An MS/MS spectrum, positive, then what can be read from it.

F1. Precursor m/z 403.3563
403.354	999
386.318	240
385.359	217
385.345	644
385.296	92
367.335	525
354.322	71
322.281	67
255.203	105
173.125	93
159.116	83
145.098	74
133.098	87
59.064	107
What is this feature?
C27H47O2+; most likely C27H46O2 as [M+H]+. No structure assigned. Class: Steroids and steroid derivatives. RT 268 s.
Chance of each structure for C27H46O2 [M+H]+: 4beta-hydroxy-cholesterol (LMST01010014), CC(C)CCCC(C)C1CCC2C3CC=C4C(O)C(O)CCC4(C)C3CCC12C, p=0.28; 25-Hydroxycholesterol, CC(CCCC(C)(C)O)C1CCC2C3CC=C4CC(O)CCC4(C)C3CCC12C, p=0.13; 20S-Hydroxycholesterol, CC(C)CCCC(C)(O)C1CCC2C3CC=C4CC(O)CCC4(C)C3CCC21C, p=0.07; CC(C)CCCC(C)C1CCC2C3CC4OC45CCCC(O)C5(C)C3CCC12C, p=0.06; CC(C)CCCC(C)C1CCC2C3CC4OC45CC(O)CCC5(C)C3CCC12C, p=0.06; none of these, p=0.40
Fragment ions: 159.116 = C12H15+; 367.335 = C27H43+; 385.345 = C27H45O+; 403.354 = precursor

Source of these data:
Species: Mus musculus
Method: QTOF positive mode
Material: macrophages
Genotype: wild type
Dataset: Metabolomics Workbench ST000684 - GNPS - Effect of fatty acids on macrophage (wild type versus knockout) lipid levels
